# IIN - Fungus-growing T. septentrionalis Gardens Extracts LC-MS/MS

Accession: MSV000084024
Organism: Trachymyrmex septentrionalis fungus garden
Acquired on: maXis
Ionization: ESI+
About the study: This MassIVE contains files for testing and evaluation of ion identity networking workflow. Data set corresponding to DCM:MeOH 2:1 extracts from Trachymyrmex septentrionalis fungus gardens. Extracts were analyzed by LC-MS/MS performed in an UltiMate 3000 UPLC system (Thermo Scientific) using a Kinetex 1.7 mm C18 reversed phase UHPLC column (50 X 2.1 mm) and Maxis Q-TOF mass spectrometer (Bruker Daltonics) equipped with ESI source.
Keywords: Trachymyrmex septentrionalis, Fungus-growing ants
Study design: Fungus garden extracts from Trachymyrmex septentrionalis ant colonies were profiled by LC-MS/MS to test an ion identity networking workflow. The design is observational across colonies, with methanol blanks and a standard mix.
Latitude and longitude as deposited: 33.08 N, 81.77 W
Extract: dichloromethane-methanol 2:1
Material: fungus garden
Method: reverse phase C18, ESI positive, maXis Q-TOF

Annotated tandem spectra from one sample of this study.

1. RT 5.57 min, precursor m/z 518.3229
184.074 / 100; 104.106 / 13 [C5H14NO+]; 518.325 / 10 [C26H49NO7P+ (precursor)]; 124.998 / 8; 105.111 / 7; 258.114 / 5 [C15H16NO3+]; 185.075 / 4; 121.104 / 4; 187.148 / 4; 163.013 / 3; 184.043 / 3; 161.135 / 3; 182.021 / 3; 335.251 / 3; 218.928 / 3; 229.077 / 2; 273.056 / 2; 375.698 / 2
Identity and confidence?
Fragments are those of a lysophosphatidylcholine. Mass fits LPC 18:3, C26H48NO7P, as [M+H]+.

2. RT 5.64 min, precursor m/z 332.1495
149.059 / 100 [C9H9O2+ from *CCOC(=O)c1ccccc1]; 105.034 / 21 [C7H5O+ benzoyl]; 150.067 / 11; 107.044 / 4; 156.100 / 3; 149.145 / 3; 106.043 / 3; 187.075 / 2; 176.083 / 2; 271.198 / 1; 232.167 / 1; 151.058 / 1
Annotation?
Diethylene glycol dibenzoate, O=C(OCCOCCOC(=O)c1ccccc1)c1ccccc1; C18H18O5, [M+NH4]+. No standard was run. Class: Benzene and substituted derivatives. Estimated probability 0.97.
Candidates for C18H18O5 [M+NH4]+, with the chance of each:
97% Diethylene glycol dibenzoate, O=C(OCCOCCOC(=O)c1ccccc1)c1ccccc1
3% not listed

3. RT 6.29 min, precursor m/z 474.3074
129.054 / 100 [C6H9O3+]; 111.044 / 95 [C6H7O2+]; 211.133 / 78 [C12H19O3+]; 229.141 / 57; 101.060 / 50 [C5H9O2+]; 141.090 / 20 [C8H13O2+]; 339.180 / 19; 212.138 / 18; 357.202 / 17; 147.069 / 13; 193.120 / 12; 247.159 / 12; 439.266 / 12 [C24H39O7+ loss of H2O + NH3]; 175.112 / 11 [C12H15O+]; 421.262 / 11 [C24H37O6+ loss of 2 H2O + NH3]; 175.079 / 11; 221.078 / 8; 149.099 / 7
What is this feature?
Ion formula C24H44NO8+; adduct and structure open. Estimated probability 0.97.

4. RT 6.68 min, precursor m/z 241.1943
157.100 / 100 [C12H13+ loss of C6H12]; 241.193 / 39 [C18H25+ (precursor)]; 142.076 / 24; 129.068 / 14; 143.083 / 11; 158.104 / 10; 185.131 / 8 [C14H17+ loss of C4H8]; 171.116 / 7 [C13H15+ loss of C5H10]; 141.069 / 2; 156.089 / 2; 155.082 / 2; 159.109 / 2; 199.145 / 2; 128.060 / 2; 115.052 / 1; 213.165 / 1; 197.131 / 1; 169.103 / 1
Identity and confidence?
Ion formula C18H25+; adduct and structure open. Estimated probability 1.00.

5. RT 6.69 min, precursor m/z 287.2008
241.195 / 100 [C18H25+ loss of CH2O2]; 157.100 / 29 [C12H13+]; 242.198 / 19; 158.105 / 7; 185.134 / 5 [C14H17+]; 155.085 / 4 [C12H11+]; 129.070 / 3; 143.085 / 2; 199.141 / 2; 159.115 / 2; 243.204 / 1; 239.172 / 1
What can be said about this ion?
Tentative composition C19H27O2+. Estimated probability 0.61.

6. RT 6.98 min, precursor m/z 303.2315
133.101 / 100 [C10H13+]; 147.117 / 52 [C11H15+]; 131.087 / 37; 145.101 / 24 [C11H13+]; 201.164 / 23 [C15H21+]; 107.083 / 18; 187.146 / 16; 159.115 / 15 [C12H15+]; 95.083 / 12; 117.071 / 12; 203.178 / 12 [C15H23+]; 139.075 / 11 [C8H11O2+]; 169.098 / 11; 156.088 / 11; 258.223 / 11; 138.130 / 10; 180.118 / 9; 167.089 / 9
Which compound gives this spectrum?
Ion formula C20H31O2+; adduct and structure open. Estimated probability 1.00.

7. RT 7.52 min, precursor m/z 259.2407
189.163 / 100 [C14H21+ loss of C5H10]; 177.162 / 38; 203.178 / 23 [C15H23+ loss of C4H8]; 109.100 / 23 [C8H13+]; 175.148 / 21 [C13H19+ loss of C6H12]; 135.119 / 19; 119.088 / 17; 95.087 / 14; 105.069 / 13 [C8H9+]; 120.090 / 12; 189.190 / 9; 136.117 / 9; 131.080 / 8; 174.146 / 8; 95.074 / 8; 259.244 / 8 [C19H31+ (precursor)]; 137.089 / 8; 121.100 / 7 [C9H13+]
Identity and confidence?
Ion formula C19H31+; adduct and structure open. Estimated probability 0.93.

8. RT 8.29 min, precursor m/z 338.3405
256.262 / 100 [C16H34NO+ loss of C6H10]; 338.340 / 15 [C22H44NO+ (precursor)]; 257.265 / 14; 137.129 / 2; 165.980 / 1; 186.182 / 1
Annotation?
Ion formula C22H44NO+; adduct and structure open. Class: Fatty Acyls. Estimated probability 0.96.
Candidates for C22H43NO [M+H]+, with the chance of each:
37% N-cyclohexylhexadecanamide, CCCCCCCCCCCCCCCC(=O)NC1CCCCC1
63% not listed

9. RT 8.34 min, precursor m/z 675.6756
338.341 / 100 [C22H44NO+]; 339.342 / 27; 256.262 / 20 [C16H34NO+]; 257.262 / 3; 575.510 / 3; 129.068 / 2; 175.135 / 2; 115.064 / 2; 313.273 / 2; 575.475 / 2; 463.283 / 2; 239.233 / 1; 171.030 / 1; 270.136 / 1; 210.061 / 1; 576.544 / 1; 335.225 / 1; 340.320 / 1
What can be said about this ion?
Ion formula C44H87N2O2+; adduct and structure open. Estimated probability 0.96.

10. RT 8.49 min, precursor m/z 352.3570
270.278 / 100 [C17H36NO+ loss of C6H10]; 271.283 / 19; 352.357 / 17 [C23H46NO+ (precursor)]; 199.968 / 6; 102.090 / 3; 272.287 / 2; 165.979 / 2; 116.107 / 1; 166.983 / 1
Annotation?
Likely formula C23H45NO ([M+H]+, ion C23H46NO+). Estimated probability 0.91.
Candidates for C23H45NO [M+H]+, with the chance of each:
25% N-cyclohexylheptadecanamide, CCCCCCCCCCCCCCCCC(=O)NC1CCCCC1
4% CCCCCCCCCCCCCCCC(=O)N(C)C1CCCCC1 (in silico)
71% not listed

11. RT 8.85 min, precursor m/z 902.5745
599.503 / 100 [C39H67O4+]; 600.506 / 46; 220.035 / 15; 601.504 / 8; 188.089 / 8; 304.079 / 7 [C8H19NO9P+]; 263.238 / 7 [C18H31O+]; 149.130 / 4; 95.083 / 4; 818.522 / 4; 818.573 / 4; 250.044 / 3; 884.549 / 2; 599.401 / 2; 152.074 / 2; 206.097 / 2; 866.552 / 2; 219.174 / 2
Annotation?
Likely formula C47H84NO13P ([M+H]+, ion C47H85NO13P+). Class: Glycerophospholipids. Estimated probability 0.95.
Candidates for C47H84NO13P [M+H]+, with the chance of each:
22% CCCCCC=CCC=CCCCCCCCC(=O)OCC(COP(=O)(O)OCCNCC1(O)OCC(O)C(O)C1O)OC(=O)CCCCCCCC=CCC=CCCCCC (in silico)
78% not listed

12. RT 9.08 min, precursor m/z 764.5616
764.561 / 100 [C44H79NO7P+ (precursor)]; 184.074 / 5; 761.515 / 3; 576.514 / 3; 705.549 / 2; 762.520 / 2; 191.177 / 2; 399.239 / 2; 464.310 / 2 [C23H47NO6P+]; 239.144 / 2 [C17H19O+]; 334.190 / 2; 453.159 / 2; 575.530 / 2; 625.546 / 2; 379.192 / 2 [C24H27O4+]; 227.151 / 2; 672.283 / 2; 323.269 / 2 [C17H40O3P+]
Which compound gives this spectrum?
[M+H]+ of PC O-36:6, C44H78NO7P (rule-based lipid annotation).

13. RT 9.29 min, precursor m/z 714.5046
573.487 / 100 [C37H65O4+]; 574.488 / 21; 575.518 / 12; 123.114 / 10; 237.226 / 9; 239.092 / 8 [C12H15O5+]; 711.546 / 7; 263.236 / 7 [C18H31O+]; 424.295 / 7 [C24H43NO3P+]; 369.204 / 7; 257.107 / 6; 350.192 / 6; 576.494 / 6; 712.543 / 6; 393.250 / 6; 221.085 / 5; 135.112 / 5; 295.117 / 5
Best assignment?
Level 3: PE 34:3 | C39H72NO8P | [M+H]+.

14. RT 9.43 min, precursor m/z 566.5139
276.268 / 100 [C19H34N+]; 277.271 / 21; 272.244 / 17; 259.233 / 13; 119.088 / 11; 109.084 / 9; 133.106 / 7; 294.286 / 7; 310.323 / 6; 368.325 / 6; 207.220 / 6; 163.147 / 6 [C12H19+]; 234.191 / 6; 276.309 / 5; 233.230 / 5; 208.198 / 5; 135.116 / 5 [C10H15+]; 248.231 / 4
What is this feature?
Ion formula C35H68NO4+; adduct and structure open. Estimated probability 0.91.

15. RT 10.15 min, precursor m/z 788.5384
575.502 / 100 [C37H67O4+]; 576.506 / 44; 123.114 / 11; 786.561 / 11; 161.137 / 10; 786.613 / 9; 577.496 / 9; 107.090 / 8; 785.557 / 8; 785.599 / 8; 116.068 / 8; 184.064 / 8; 239.245 / 7; 263.234 / 7; 116.082 / 7; 337.267 / 7; 784.474 / 6; 149.131 / 6 [C11H17+]
What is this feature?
Ion formula C42H79NO10P+; adduct and structure open. Class: Glycerophospholipids. Estimated probability 0.90.

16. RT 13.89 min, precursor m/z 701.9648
644.010 / 100 [C20H23BrNO18+ loss of FK]; 350.896 / 17; 554.767 / 12; 471.197 / 12; 622.044 / 11 [C20H22FKNO18+ loss of HBr]; 393.986 / 10; 562.711 / 9; 501.089 / 8 [C17H22FO16+]; 698.935 / 8; 602.002 / 7; 553.958 / 7
What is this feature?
C20H23BrFKNO18+ fits the precursor and fragments; [M+K]+ of C20H23BrFNO18. Structure not assigned.
